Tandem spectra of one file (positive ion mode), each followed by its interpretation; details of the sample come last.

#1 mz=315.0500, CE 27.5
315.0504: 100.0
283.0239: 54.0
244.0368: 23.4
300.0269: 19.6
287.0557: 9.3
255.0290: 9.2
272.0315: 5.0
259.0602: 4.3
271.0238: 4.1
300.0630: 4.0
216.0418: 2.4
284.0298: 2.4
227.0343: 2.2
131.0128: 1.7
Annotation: Likely formula C16H10O7 ([M+H]+, ion C16H11O7+). Confidence 0.96.
Fragment ions: 227.0343: C13H7O4+ (loss of C3H4O3) | 244.0368: C13H8O5+• | 259.0602: C14H11O5+ (loss of C2O2) | 287.0557: C15H11O6+ (loss of CO) | 300.0269: C15H8O7+• | 315.0504: C16H11O7+ precursor

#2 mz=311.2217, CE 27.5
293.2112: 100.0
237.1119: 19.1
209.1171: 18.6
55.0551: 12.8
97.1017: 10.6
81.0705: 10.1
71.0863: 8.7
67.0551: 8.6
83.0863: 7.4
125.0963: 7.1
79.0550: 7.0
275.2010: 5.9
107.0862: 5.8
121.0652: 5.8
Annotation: Composition C18H31O4+; not identified further. Confidence 1.00.
Fragment ions: 55.0551: C4H7+ | 67.0551: C5H7+ | 71.0863: C5H11+ | 79.0550: C6H7+ | 81.0705: C6H9+ | 83.0863: C6H11+ | 97.1017: C7H13+ | 107.0862: C8H11+ | 121.0652: C8H9O+ | 125.0963: C8H13O+ | 209.1171: C12H17O3+ | 275.2010: C18H27O2+ (loss of 2 H2O) | 293.2112: C18H29O3+ (loss of H2O)

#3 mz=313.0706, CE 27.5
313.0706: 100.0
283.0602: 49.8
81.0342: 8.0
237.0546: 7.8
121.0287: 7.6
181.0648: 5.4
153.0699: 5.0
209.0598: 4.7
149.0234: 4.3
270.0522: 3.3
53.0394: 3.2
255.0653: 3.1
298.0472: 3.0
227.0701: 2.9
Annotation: Likely formula C17H12O6 ([M+H]+, ion C17H13O6+). Confidence 0.99.
Fragment ions: 53.0394: C4H5+ | 81.0342: C5H5O+ | 121.0287: C7H5O2+ | 149.0234: C8H5O3+ | 153.0699: C12H9+ | 181.0648: C13H9O+ | 209.0598: C14H9O2+ | 227.0701: C14H11O3+ (loss of C3H2O3) | 237.0546: C15H9O3+ (loss of C2H4O3) | 255.0653: C15H11O4+ (loss of C2H2O2) | 283.0602: C16H11O5+ (loss of CH2O) | 313.0706: C17H13O6+ precursor

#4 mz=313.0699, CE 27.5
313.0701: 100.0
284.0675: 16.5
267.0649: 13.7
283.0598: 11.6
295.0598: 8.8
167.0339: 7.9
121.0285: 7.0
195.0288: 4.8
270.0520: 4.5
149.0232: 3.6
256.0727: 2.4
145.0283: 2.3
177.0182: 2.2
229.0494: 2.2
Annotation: Likely formula C17H12O6 ([M+H]+, ion C17H13O6+). Confidence 0.97.
Fragment ions: 121.0285: C7H5O2+ | 145.0283: C9H5O2+ | 149.0232: C8H5O3+ | 167.0339: C8H7O4+ | 177.0182: C9H5O4+ | 195.0288: C9H7O5+ | 229.0494: C13H9O4+ (loss of C4H4O2) | 256.0727: C15H12O4+• | 267.0649: C16H11O4+ (loss of CH2O2) | 270.0520: C15H10O5+• | 283.0598: C16H11O5+ (loss of CH2O) | 284.0675: C16H12O5+• | 295.0598: C17H11O5+ (loss of H2O) | 313.0701: C17H13O6+ precursor

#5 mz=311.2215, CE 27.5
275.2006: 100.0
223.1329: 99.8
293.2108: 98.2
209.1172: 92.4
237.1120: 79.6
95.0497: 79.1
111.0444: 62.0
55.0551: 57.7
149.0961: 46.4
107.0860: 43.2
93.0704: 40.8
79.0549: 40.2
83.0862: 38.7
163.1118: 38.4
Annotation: Composition C18H31O4+; not identified further. Confidence 0.99.
Fragment ions: 55.0551: C4H7+ | 79.0549: C6H7+ | 83.0862: C6H11+ | 93.0704: C7H9+ | 95.0497: C6H7O+ | 107.0860: C8H11+ | 111.0444: C6H7O2+ | 149.0961: C10H13O+ | 163.1118: C11H15O+ | 209.1172: C12H17O3+ | 223.1329: C13H19O3+ (loss of C5H12O) | 275.2006: C18H27O2+ (loss of 2 H2O) | 293.2108: C18H29O3+ (loss of H2O)

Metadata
Organism listed for the study: Wisteria sinensis
Mass spectrometer: Q Exactive
Data set: Reference metabolome of Wisteria sinensis, several tissues, redundant spectra removed
